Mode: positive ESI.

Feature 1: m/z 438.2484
95.085 = 20 "C7H11+", 107.086 = 19 "C8H11+", 121.101 = 19 "C9H13+", 133.101 = 27 "C10H13+", 159.117 = 19 "C12H15+", 173.096 = 18 "C12H13O+", 187.112 = 20 "C13H15O+", 209.133 = 23 "C16H17+", 241.123 = 22, 255.138 = 22, 297.185 = 20 "C20H25O2+ (loss of C3H11NO5)", 311.164 = 21 "C20H23O3+ (loss of C3H13NO4)", 311.201 = 20 "C21H27O2+ (loss of C2H9NO5)", 315.160 = 26, 325.180 = 29 "C21H25O3+ (loss of C2H11NO4)", 329.175 = 25 "C20H25O4+ (loss of C3H11NO3)", 339.195 = 31 "C22H27O3+ (loss of CH9NO4)", 343.157 = 28, 343.186 = 26, 353.174 = 19 "C22H25O4+ (loss of CH11NO3)", 357.165 = 34, 357.208 = 52, 361.162 = 34, 361.202 = 22 "C21H29O5+ (loss of C2H7NO2)", 367.190 = 23 "C23H27O4+ (loss of H9NO3)", 371.149 = 20, 371.186 = 19 "C22H27O5+ (loss of CH9NO2)", 375.178 = 50, 375.216 = 28 "C22H31O5+ (loss of CH5NO2)", 385.202 = 65 "C23H29O5+ (loss of 2 H2O + NH3)", 389.154 = 28, 389.203 = 26, 403.173 = 76, 403.212 = 100 "C23H31O6+ (loss of H2O + NH3)", 421.177 = 65, 421.226 = 38
-> Likely formula C23H32O7 ([M+NH4]+, ion C23H36NO7+). RT 7.8 min.

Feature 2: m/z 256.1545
89.060 = 1, 95.049 = 2, 137.060 = 8 "C8H9O2+ (loss of C5H13NO2)", 164.107 = 3, 179.107 = 100 "C11H15O2+ (loss of C2H7NO2)", 206.154 = 13, 221.117 = 1, 221.154 = 1, 224.165 = 33, 239.128 = 37 "C13H19O4+ (loss of NH3)"
-> Composition C13H22NO4+; not identified further. RT 7.9 min.

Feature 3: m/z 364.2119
121.101 = 8 "C9H13+", 157.101 = 8 "C12H13+", 159.117 = 7 "C12H15+", 171.117 = 9 "C13H15+ (loss of C7H15NO5)", 173.132 = 7 "C13H17+ (loss of C7H13NO5)", 183.117 = 8 "C14H15+ (loss of C6H15NO5)", 187.112 = 12 "C13H15O+ (loss of C7H15NO4)", 199.112 = 9 "C14H15O+ (loss of C6H15NO4)", 223.149 = 9 "C17H19+ (loss of C3H11NO5)", 227.107 = 7, 237.164 = 9 "C18H21+ (loss of C2H9NO5)", 241.123 = 9, 241.159 = 11 "C17H21O+ (loss of C3H9NO4)", 255.138 = 10 "C17H19O2+ (loss of C3H11NO3)", 255.175 = 12 "C18H23O+ (loss of C2H7NO4)", 257.154 = 7 "C17H21O2+ (loss of C3H9NO3)", 257.190 = 8 "C18H25O+ (loss of C2H5NO4)", 265.159 = 10 "C19H21O+ (loss of CH9NO4)", 269.155 = 10, 273.149 = 8 "C17H21O3+ (loss of C3H9NO2)", 273.184 = 8 "C18H25O2+ (loss of C2H5NO3)", 283.133 = 11 "C18H19O3+ (loss of C2H11NO2)", 283.169 = 46 "C19H23O2+ (loss of CH7NO3)", 285.185 = 10 "C19H25O2+ (loss of CH5NO3)", 287.165 = 11 "C18H23O3+ (loss of C2H7NO2)", 301.143 = 20 "C18H21O4+ (loss of C2H9NO)", 301.180 = 49 "C19H25O3+ (loss of CH5NO2)", 311.164 = 27 "C20H23O3+ (loss of 2 H2O + NH3)", 315.159 = 9 "C19H23O4+ (loss of CH7NO)", 329.138 = 21, 329.175 = 86 "C20H25O4+ (loss of H2O + NH3)", 346.167 = 10, 346.204 = 7, 347.148 = 40, 347.186 = 100 "C20H27O5+ (loss of NH3)", 364.214 = 29 "C20H30NO5+ (precursor)"
-> Composition C20H30NO5+; not identified further. RT 7.7 min.

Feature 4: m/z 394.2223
107.085 = 8 "C8H11+", 113.060 = 100 "C6H9O2+", 131.071 = 12 "C6H11O3+", 133.101 = 7 "C10H13+", 159.117 = 7 "C12H15+", 185.132 = 7 "C14H17+", 229.122 = 7 "C15H17O2+ (loss of C6H15NO4)", 243.138 = 9 "C16H19O2+ (loss of C5H13NO4)", 253.159 = 8 "C18H21O+ (loss of C3H11NO5)", 257.117 = 8, 257.154 = 8 "C17H21O2+ (loss of C4H11NO4)", 267.138 = 7 "C18H19O2+ (loss of C3H13NO4)", 267.175 = 8 "C19H23O+ (loss of C2H9NO5)", 271.133 = 10, 271.168 = 10, 281.153 = 8 "C19H21O2+ (loss of C2H11NO4)", 285.185 = 16 "C19H25O2+ (loss of C2H7NO4)", 287.201 = 8 "C19H27O2+ (loss of C2H5NO4)", 295.169 = 11 "C20H23O2+ (loss of CH9NO4)", 299.128 = 8 "C18H19O4+ (loss of C3H13NO2)", 299.164 = 16 "C19H23O3+ (loss of C2H9NO3)", 313.144 = 9 "C19H21O4+ (loss of C2H11NO2)", 313.180 = 36 "C20H25O3+ (loss of CH7NO3)", 317.139 = 7 "C18H21O5+ (loss of C3H11NO)", 317.175 = 14 "C19H25O4+ (loss of C2H7NO2)", 327.159 = 9 "C20H23O4+ (loss of CH9NO2)", 331.153 = 19 "C19H23O5+ (loss of C2H9NO)", 331.191 = 35 "C20H27O4+ (loss of CH5NO2)", 341.175 = 29 "C21H25O4+ (loss of 2 H2O + NH3)", 341.213 = 10, 345.170 = 16 "C20H25O5+ (loss of CH7NO)", 359.148 = 20, 359.185 = 71 "C21H27O5+ (loss of H2O + NH3)", 359.224 = 11, 377.158 = 33, 377.197 = 63 "C21H29O6+ (loss of NH3)"
-> Likely formula C21H28O6 ([M+NH4]+, ion C21H32NO6+). RT 7.7 min.

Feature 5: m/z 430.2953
79.054 = 7 "C6H7+", 81.034 = 11 "C5H5O+", 81.058 = 6, 81.070 = 8 "C6H9+", 91.054 = 7 "C7H7+", 93.070 = 13 "C7H9+", 94.065 = 7 "C6H8N+", 95.049 = 14 "C6H7O+", 95.086 = 9 "C7H11+", 96.081 = 96 "C6H10N+", 97.065 = 4 "C6H9O+", 105.070 = 6 "C8H9+", 107.086 = 12 "C8H11+", 108.081 = 5 "C7H10N+", 109.065 = 19 "C7H9O+", 109.101 = 9 "C8H13+", 112.076 = 84 "C6H10NO+", 119.086 = 10 "C9H11+", 121.065 = 11 "C8H9O+", 121.101 = 11 "C9H13+", 123.080 = 4 "C8H11O+", 124.076 = 10 "C7H10NO+", 126.092 = 9 "C7H12NO+", 131.086 = 5 "C10H11+", 133.101 = 7 "C10H13+", 135.081 = 7 "C9H11O+", 135.117 = 5 "C10H15+", 145.101 = 7 "C11H13+", 147.117 = 6 "C11H15+", 157.101 = 5 "C12H13+", 159.117 = 6 "C12H15+", 336.254 = 5 "C20H34NO3+ (loss of C6H6O)", 349.201 = 11, 395.211 = 8, 412.286 = 6, 430.296 = 100 "C26H40NO4+ (precursor)"
-> Composition C26H40NO4+; not identified further. RT 7.6 min.

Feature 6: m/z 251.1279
85.065 = 4 "C5H9O+ (loss of C9H10O3)", 91.054 = 7 "C7H7+ (loss of C7H12O4)", 93.070 = 4 "C7H9+ (loss of C7H10O4)", 95.049 = 4 "C6H7O+ (loss of C8H12O3)", 97.065 = 6 "C6H9O+ (loss of C8H10O3)", 101.023 = 11 "C4H5O3+ (loss of C10H14O)", 105.070 = 4 "C8H9+ (loss of C6H10O4)", 109.065 = 4 "C7H9O+ (loss of C7H10O3)", 117.070 = 6 "C9H9+ (loss of C5H10O4)", 119.086 = 13 "C9H11+ (loss of C5H8O4)", 121.065 = 7 "C8H9O+ (loss of C6H10O3)", 125.060 = 6 "C7H9O2+ (loss of C7H10O2)", 131.086 = 12 "C10H11+ (loss of C4H8O4)", 135.080 = 7 "C9H11O+ (loss of C5H8O3)", 137.060 = 4 "C8H9O2+ (loss of C6H10O2)", 145.101 = 15 "C11H13+ (loss of C3H6O4)", 147.117 = 5 "C11H15+ (loss of C3H4O4)", 149.060 = 8 "C9H9O2+ (loss of C5H10O2)", 149.096 = 6 "C10H13O+ (loss of C4H6O3)", 151.076 = 4 "C9H11O2+ (loss of C5H8O2)", 151.112 = 8 "C10H15O+ (loss of C4H4O3)", 159.081 = 80 "C11H11O+ (loss of C3H8O3)", 163.112 = 5 "C11H15O+ (loss of C3H4O3)", 166.159 = 4, 173.096 = 44 "C12H13O+ (loss of C2H6O3)", 177.091 = 25 "C11H13O2+ (loss of C3H6O2)", 187.112 = 5 "C13H15O+ (loss of CH2O2 + H2O)", 191.107 = 68 "C12H15O2+ (loss of C2H4O2)", 193.086 = 9 "C11H13O3+ (loss of C3H6O)", 201.091 = 9 "C13H13O2+ (loss of CH6O2)", 205.123 = 15 "C13H17O2+ (loss of CH2O2)", 209.117 = 5 "C12H17O3+ (loss of C2H2O)", 219.102 = 49 "C13H15O3+ (loss of CH4O)", 233.118 = 18 "C14H17O3+ (loss of H2O)", 233.153 = 7, 251.128 = 100 "C14H19O4+ (precursor)"
-> Composition C14H19O4+; not identified further. RT 7.9 min.

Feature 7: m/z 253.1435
81.070 = 8 "C6H9+ (loss of C8H12O4)", 87.044 = 17 "C4H7O2+ (loss of C10H14O2)", 95.086 = 7 "C7H11+ (loss of C7H10O4)", 105.034 = 11 "C7H5O+ (loss of C7H16O3)", 107.085 = 17 "C8H11+ (loss of C6H10O4)", 109.065 = 15 "C7H9O+ (loss of C7H12O3)", 109.101 = 7 "C8H13+ (loss of C6H8O4)", 119.086 = 9 "C9H11+ (loss of C5H10O4)", 121.101 = 10 "C9H13+ (loss of C5H8O4)", 123.081 = 7 "C8H11O+ (loss of C6H10O3)", 127.076 = 20 "C7H11O2+ (loss of C7H10O2)", 133.101 = 13 "C10H13+ (loss of C4H8O4)", 135.081 = 8 "C9H11O+ (loss of C5H10O3)", 137.060 = 7 "C8H9O2+ (loss of C6H12O2)", 147.117 = 36 "C11H15+ (loss of C3H6O4)", 149.060 = 47 "C9H9O2+ (loss of C5H12O2)", 149.096 = 8 "C10H13O+ (loss of C4H8O3)", 149.133 = 26 "C11H17+ (loss of C3H4O4)", 151.075 = 24 "C9H11O2+ (loss of C5H10O2)", 151.112 = 7 "C10H15O+ (loss of C4H6O3)", 161.097 = 7 "C11H13O+ (loss of C3H8O3)", 165.091 = 11 "C10H13O2+ (loss of C4H8O2)", 165.127 = 7 "C11H17O+ (loss of C3H4O3)", 169.086 = 12 "C9H13O3+ (loss of C5H8O)", 175.112 = 36 "C12H15O+ (loss of C2H6O3)", 179.070 = 28 "C10H11O3+ (loss of C4H10O)", 179.106 = 7 "C11H15O2+ (loss of C3H6O2)", 193.122 = 27 "C12H17O2+ (loss of C2H4O2)", 197.081 = 54 "C10H13O4+ (loss of C4H8)", 203.106 = 8 "C13H15O2+ (loss of CH6O2)", 207.138 = 100 "C13H19O2+ (loss of CH2O2)", 217.123 = 12 "C14H17O2+ (loss of 2 H2O)", 221.117 = 13 "C13H17O3+ (loss of CH4O)", 235.133 = 23 "C14H19O3+ (loss of H2O)", 235.168 = 7, 253.143 = 99 "C14H21O4+ (precursor)"
-> Likely formula C14H20O4 ([M+H]+, ion C14H21O4+). RT 7.8 min.

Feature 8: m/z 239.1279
81.070 = 3, 83.049 = 2, 89.060 = 2, 95.049 = 5 "C6H7O+ (loss of C7H12O3)", 95.086 = 2, 105.034 = 3, 105.070 = 2, 107.086 = 2, 109.065 = 2, 109.101 = 2, 119.086 = 3, 121.101 = 4, 123.081 = 3, 123.117 = 2, 133.101 = 3, 137.060 = 18 "C8H9O2+ (loss of C5H10O2)", 137.096 = 3, 147.117 = 2, 151.039 = 2, 151.075 = 3, 151.112 = 2, 161.096 = 2, 161.132 = 2, 163.075 = 2, 163.112 = 2, 165.055 = 17 "C9H9O3+ (loss of C4H10O)", 165.091 = 3, 179.107 = 100 "C11H15O2+ (loss of C2H4O2)", 193.122 = 3, 194.154 = 3, 203.143 = 1, 207.102 = 16 "C12H15O3+ (loss of CH4O)", 207.137 = 3, 221.117 = 8 "C13H17O3+ (loss of H2O)", 221.154 = 5, 239.128 = 23 "C13H19O4+ (precursor)"
-> Composition C13H19O4+; not identified further. RT 7.9 min.

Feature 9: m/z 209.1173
81.070 = 5 "C6H9+ (loss of C6H8O3)", 83.049 = 4, 91.054 = 4, 93.070 = 17 "C7H9+ (loss of C5H8O3)", 95.049 = 6 "C6H7O+ (loss of C6H10O2)", 95.086 = 4, 105.070 = 11 "C8H9+ (loss of C4H8O3)", 107.086 = 12 "C8H11+ (loss of C4H6O3)", 109.065 = 11 "C7H9O+ (loss of C5H8O2)", 111.044 = 25 "C6H7O2+ (loss of C6H10O)", 117.070 = 10 "C9H9+ (loss of C3H8O3)", 119.086 = 6 "C9H11+ (loss of C3H6O3)", 121.065 = 40 "C8H9O+ (loss of C4H8O2)", 121.101 = 7 "C9H13+ (loss of C3H4O3)", 123.044 = 13 "C7H7O2+ (loss of C5H10O)", 123.080 = 12 "C8H11O+ (loss of C4H6O2)", 133.065 = 4, 135.081 = 11 "C9H11O+ (loss of C3H6O2)", 135.117 = 10 "C10H15+ (loss of C2H2O3)", 137.096 = 4, 139.039 = 6 "C7H7O3+ (loss of C5H10)", 145.101 = 46 "C11H13+ (loss of CH2O2 + H2O)", 147.081 = 10 "C10H11O+ (loss of C2H6O2)", 149.024 = 5, 149.060 = 12 "C9H9O2+ (loss of C3H8O)", 149.096 = 10 "C10H13O+ (loss of C2H4O2)", 149.132 = 4, 151.075 = 16 "C9H11O2+ (loss of C3H6O)", 151.112 = 5 "C10H15O+ (loss of C2H2O2)", 161.097 = 4 "C11H13O+ (loss of CH4O2)", 163.039 = 8, 163.112 = 100 "C11H15O+ (loss of CH2O2)", 173.096 = 16 "C12H13O+ (loss of 2 H2O)", 181.123 = 6 "C11H17O2+ (loss of CO)", 191.107 = 51 "C12H15O2+ (loss of H2O)", 209.117 = 22 "C12H17O3+ (precursor)"
-> Composition C12H17O3+; not identified further. RT 7.9 min.

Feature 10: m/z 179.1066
79.054 = 1, 81.070 = 1, 95.049 = 50 "C6H7O+ (loss of C5H8O)", 109.065 = 2, 119.086 = 1, 121.101 = 1, 133.101 = 1, 137.060 = 100 "C8H9O2+ (loss of C3H6)", 151.112 = 4 "C10H15O+ (loss of CO)", 179.107 = 15 "C11H15O2+ (precursor)"
-> Composition C11H15O2+; not identified further. RT 7.8 min.

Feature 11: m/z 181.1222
81.070 = 2 "C6H9+ (loss of C5H8O2)", 91.054 = 1 "C7H7+ (loss of C4H10O2)", 93.070 = 4 "C7H9+ (loss of C4H8O2)", 95.049 = 1, 95.086 = 6 "C7H11+ (loss of C4H6O2)", 97.065 = 1 "C6H9O+ (loss of C5H8O)", 105.070 = 1 "C8H9+ (loss of C3H8O2)", 107.049 = 1 "C7H7O+ (loss of C4H10O)", 107.086 = 10 "C8H11+ (loss of C3H6O2)", 109.065 = 1, 109.101 = 2 "C8H13+ (loss of C3H4O2)", 111.045 = 1 "C6H7O2+ (loss of C5H10)", 111.968 = 2, 119.086 = 2 "C9H11+ (loss of C2H6O2)", 121.065 = 3 "C8H9O+ (loss of C3H8O)", 121.101 = 11 "C9H13+ (loss of C2H4O2)", 123.081 = 7 "C8H11O+ (loss of C3H6O)", 123.116 = 1, 124.923 = 1, 125.060 = 4 "C7H9O2+ (loss of C4H8)", 129.979 = 1, 135.081 = 2, 135.117 = 17 "C10H15+ (loss of CH2O2)", 137.132 = 2 "C10H17+ (loss of CO2)", 139.065 = 1, 139.075 = 4 "C8H11O2+ (loss of C3H6)", 139.111 = 1, 139.964 = 1, 145.101 = 4 "C11H13+ (loss of 2 H2O)", 149.096 = 4, 153.128 = 1 "C10H17O+ (loss of CO)", 163.076 = 1, 163.112 = 16 "C11H15O+ (loss of H2O)", 163.148 = 2, 181.122 = 100 "C11H17O2+ (precursor)"
-> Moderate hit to Dihydroactinidiolide, C1(=O)C=C2C(C)(C)CCCC2(C)O1; C11H16O2 as [M+H]+. The formula is firmer than the structure. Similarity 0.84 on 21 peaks. RT 7.8 min.

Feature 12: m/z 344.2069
95.086 = 2, 97.065 = 4, 99.081 = 20 "C6H11O+", 101.024 = 3, 109.101 = 4 "C8H13+", 119.086 = 4 "C9H11+", 121.101 = 2, 133.101 = 3, 135.080 = 3, 137.096 = 7 "C9H13O+", 151.039 = 8 "C8H7O3+ (loss of C9H23NO3)", 151.112 = 4 "C10H15O+ (loss of C7H15NO5)", 161.096 = 5 "C11H13O+ (loss of C6H17NO5)", 165.091 = 85 "C10H13O2+ (loss of C7H17NO4)", 169.050 = 14 "C8H9O4+ (loss of C9H21NO2)", 179.107 = 34 "C11H15O2+ (loss of C6H15NO4)", 189.091 = 4, 191.107 = 3, 193.086 = 6, 203.144 = 3, 207.102 = 79, 209.154 = 9 "C13H21O2+ (loss of C4H9NO4)", 211.097 = 20 "C11H15O4+ (loss of C6H15NO2)", 225.112 = 100 "C12H17O4+ (loss of C5H13NO2)", 227.143 = 3, 231.138 = 5 "C15H19O2+ (loss of C2H11NO4)", 235.097 = 6, 245.154 = 6 "C16H21O2+ (loss of CH9NO4)", 249.149 = 5 "C15H21O3+ (loss of C2H9NO3)", 253.107 = 22, 263.164 = 16 "C16H23O3+ (loss of CH7NO3)", 267.159 = 2, 281.175 = 4 "C16H25O4+ (loss of CH5NO2)", 291.159 = 13 "C17H23O4+ (loss of 2 H2O + NH3)", 309.170 = 77 "C17H25O5+ (loss of H2O + NH3)", 327.181 = 11
-> Likely formula C17H26O6 ([M+NH4]+, ion C17H30NO6+). RT 7.7 min.

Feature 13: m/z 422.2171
93.070 = 8 "C7H9+", 95.086 = 8 "C7H11+", 107.086 = 8 "C8H11+", 109.101 = 9 "C8H13+", 157.101 = 10 "C12H13+", 171.117 = 12 "C13H15+", 173.096 = 7 "C12H13O+", 183.117 = 11 "C14H15+", 197.133 = 7 "C15H17+", 201.091 = 8 "C13H13O2+", 211.112 = 8 "C15H15O+", 213.127 = 8 "C15H17O+", 229.122 = 12 "C15H17O2+ (loss of C7H15NO5)", 257.118 = 8 "C16H17O3+ (loss of C6H15NO4)", 281.153 = 8 "C19H21O2+ (loss of C3H11NO5)", 285.149 = 9 "C18H21O3+ (loss of C4H11NO4)", 295.169 = 10 "C20H23O2+ (loss of C2H9NO5)", 299.164 = 12 "C19H23O3+ (loss of C3H9NO4)", 313.180 = 11 "C20H25O3+ (loss of C2H7NO4)", 323.164 = 9 "C21H23O3+ (loss of CH9NO4)", 323.201 = 10, 327.159 = 12 "C20H23O4+ (loss of C2H9NO3)", 341.174 = 19 "C21H25O4+ (loss of CH7NO3)", 341.212 = 14, 345.170 = 100 "C20H25O5+ (loss of C2H7NO2)", 355.154 = 8 "C21H23O5+ (loss of CH9NO2)", 359.185 = 32 "C21H27O5+ (loss of CH5NO2)", 359.223 = 8, 369.167 = 24, 369.209 = 17, 373.165 = 11 "C21H25O6+ (loss of CH7NO)", 387.177 = 45, 387.218 = 17, 405.189 = 75, 405.230 = 11, 422.223 = 17
-> Likely formula C22H28O7 ([M+NH4]+, ion C22H32NO7+). RT 7.7 min.

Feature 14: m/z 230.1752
86.097 = 3, 100.039 = 13 "C4H6NO2+ (loss of C8H18O)", 130.123 = 5 "C7H16NO+ (loss of C5H8O2)", 130.159 = 7 "C8H20N+ (loss of C4H4O3)", 146.118 = 1, 156.102 = 24 "C8H14NO2+ (loss of C4H10O)", 177.128 = 1, 184.169 = 1, 195.138 = 3, 212.165 = 100 "C12H22NO2+ (loss of H2O)", 213.149 = 2, 230.175 = 9 "C12H24NO3+ (precursor)"
-> Likely formula C12H23NO3 ([M+H]+, ion C12H24NO3+). RT 7.7 min.
Chance of each structure for C12H23NO3 [M+H]+: 4-(dibutylamino)-4-oxobutanoic acid, CCCCN(CCCC)C(=O)CCC(=O)O, p=0.32; 4-(octylamino)-4-oxobutanoic acid, CCCCCCCCNC(=O)CCC(=O)O, p=0.04; 4-[bis(2-methylpropyl)amino]-4-oxobutanoic acid, CC(C)CN(CC(C)C)C(=O)CCC(=O)O, p=0.04; other, p=0.60

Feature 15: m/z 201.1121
81.070 = 2, 83.086 = 2, 85.065 = 2, 95.086 = 5 "C7H11+ (loss of C3H6O4)", 99.044 = 100 "C5H7O2+ (loss of C5H10O2)", 101.023 = 2, 103.076 = 6 "C5H11O2+ (loss of C5H6O2)", 105.070 = 1, 109.065 = 2, 109.101 = 5 "C8H13+ (loss of C2H4O4)", 119.085 = 2, 123.080 = 2, 123.117 = 1, 128.143 = 17, 131.086 = 1, 137.096 = 9 "C9H13O+ (loss of CH2O2 + H2O)", 145.101 = 2, 155.086 = 2, 155.107 = 33 "C9H15O2+ (loss of CH2O2)", 157.101 = 1, 159.081 = 1, 159.117 = 1, 165.091 = 1, 173.096 = 3, 173.132 = 2, 177.956 = 1, 183.102 = 52 "C10H15O3+ (loss of H2O)", 201.112 = 6 "C10H17O4+ (precursor)"
-> Likely formula C10H16O4 ([M+H]+, ion C10H17O4+). RT 7.7 min.

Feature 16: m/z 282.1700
95.086 = 4 "C7H11+ (loss of C8H13NO4)", 107.085 = 2, 109.101 = 2, 111.044 = 3, 119.085 = 5 "C9H11+ (loss of C6H13NO4)", 121.101 = 3, 123.081 = 8 "C8H11O+ (loss of C7H13NO3)", 133.101 = 2, 135.081 = 2, 142.123 = 5, 145.101 = 2, 147.080 = 2, 153.091 = 2, 159.081 = 4, 159.117 = 6 "C12H15+ (loss of C3H9NO4)", 161.096 = 4 "C11H13O+ (loss of C4H11NO3)", 161.133 = 2, 165.091 = 2, 173.096 = 2, 173.133 = 6 "C13H17+ (loss of C2H7NO4)", 175.148 = 3, 179.070 = 3, 183.116 = 2, 185.132 = 5 "C14H17+ (loss of CH7NO4)", 187.112 = 3, 189.091 = 2, 201.127 = 11 "C14H17O+ (loss of CH7NO3)", 203.143 = 20 "C14H19O+ (loss of CH5NO3)", 205.123 = 3, 211.111 = 2, 219.138 = 17 "C14H19O2+ (loss of CH5NO2)", 229.122 = 16 "C15H17O2+ (loss of 2 H2O + NH3)", 247.133 = 24 "C15H19O3+ (loss of H2O + NH3)", 264.196 = 7, 265.144 = 100 "C15H21O4+ (loss of NH3)", 282.171 = 11 "C15H24NO4+ (precursor)"
-> Likely formula C15H20O4 ([M+NH4]+, ion C15H24NO4+). RT 7.7 min.

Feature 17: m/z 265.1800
81.070 = 7 "C6H9+ (loss of C10H16O3)", 93.070 = 15 "C7H9+ (loss of C9H16O3)", 95.086 = 10 "C7H11+ (loss of C9H14O3)", 97.065 = 30 "C6H9O+ (loss of C10H16O2)", 105.034 = 14 "C7H5O+ (loss of C9H20O2)", 105.070 = 9 "C8H9+ (loss of C8H16O3)", 107.086 = 12 "C8H11+ (loss of C8H14O3)", 109.065 = 8 "C7H9O+ (loss of C9H16O2)", 117.070 = 9 "C9H9+ (loss of C7H16O3)", 119.086 = 13 "C9H11+ (loss of C7H14O3)", 121.065 = 10 "C8H9O+ (loss of C8H16O2)", 121.101 = 12 "C9H13+ (loss of C7H12O3)", 131.086 = 24 "C10H11+ (loss of C6H14O3)", 133.101 = 9 "C10H13+ (loss of C6H12O3)", 135.081 = 100 "C9H11O+ (loss of C7H14O2)", 145.101 = 23 "C11H13+ (loss of C5H12O3)", 147.081 = 11 "C10H11O+ (loss of C6H14O2)", 149.096 = 21 "C10H13O+ (loss of C6H12O2)", 159.117 = 12 "C12H15+ (loss of C4H10O3)", 163.112 = 7 "C11H15O+ (loss of C5H10O2)", 165.091 = 14 "C10H13O2+ (loss of C6H12O)", 173.133 = 16 "C13H17+ (loss of C3H8O3)", 177.091 = 21 "C11H13O2+ (loss of C5H12O)", 187.148 = 23 "C14H19+ (loss of C2H6O3)", 189.128 = 34 "C13H17O+ (loss of C3H8O2)", 191.108 = 7 "C12H15O2+ (loss of C4H10O)", 191.143 = 76 "C13H19O+ (loss of C3H6O2)", 205.122 = 13 "C13H17O2+ (loss of C3H8O)", 205.159 = 16 "C14H21O+ (loss of C2H4O2)", 209.117 = 19 "C12H17O3+ (loss of C4H8)", 215.143 = 8 "C15H19O+ (loss of CH6O2)", 219.138 = 8 "C14H19O2+ (loss of C2H6O)", 233.154 = 94 "C15H21O2+ (loss of CH4O)", 247.133 = 15, 247.170 = 9 "C16H23O2+ (loss of H2O)", 265.180 = 93 "C16H25O3+ (precursor)"
-> Likely formula C16H24O3 ([M+H]+, ion C16H25O3+). RT 7.8 min.

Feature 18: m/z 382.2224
83.086 = 14 "C6H11+", 89.060 = 48 "C4H9O2+", 95.086 = 11 "C7H11+", 97.101 = 16 "C7H13+", 107.086 = 10 "C8H11+", 109.101 = 11 "C8H13+", 121.101 = 11 "C9H13+", 133.086 = 25 "C6H13O3+", 133.101 = 10 "C10H13+", 173.133 = 20 "C13H17+", 195.123 = 22 "C8H19O5+ (loss of C12H13NO)", 203.106 = 11 "C13H15O2+ (loss of C7H17NO4)", 217.123 = 11 "C14H17O2+ (loss of C6H15NO4)", 227.144 = 11, 241.159 = 11 "C17H21O+ (loss of C3H11NO5)", 247.133 = 13 "C15H19O3+ (loss of C5H13NO3)", 255.175 = 12 "C18H23O+ (loss of C2H9NO5)", 259.170 = 20 "C17H23O2+ (loss of C3H9NO4)", 269.154 = 13 "C18H21O2+ (loss of C2H11NO4)", 273.149 = 13 "C17H21O3+ (loss of C3H11NO3)", 273.184 = 19, 283.170 = 24 "C19H23O2+ (loss of CH9NO4)", 287.164 = 25 "C18H23O3+ (loss of C2H9NO3)", 301.144 = 13 "C18H21O4+ (loss of C2H11NO2)", 301.180 = 61 "C19H25O3+ (loss of CH7NO3)", 305.175 = 19 "C18H25O4+ (loss of C2H7NO2)", 311.164 = 11 "C20H23O3+ (loss of H9NO3)", 319.154 = 29 "C18H23O5+ (loss of C2H9NO)", 319.191 = 61 "C19H27O4+ (loss of CH5NO2)", 329.175 = 53 "C20H25O4+ (loss of 2 H2O + NH3)", 333.170 = 21 "C19H25O5+ (loss of CH7NO)", 347.148 = 27, 347.185 = 100 "C20H27O5+ (loss of H2O + NH3)", 347.278 = 35, 365.158 = 35, 365.196 = 72 "C20H29O6+ (loss of NH3)"
-> Likely formula C20H28O6 ([M+NH4]+, ion C20H32NO6+). RT 7.9 min.

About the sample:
Source given for the study: Ocean Environmental Samples
MS platform: Q Exactive
Method: Q Exactive LC-MS
Study: 220420 PlumesBlooms EnvMetabOrbi
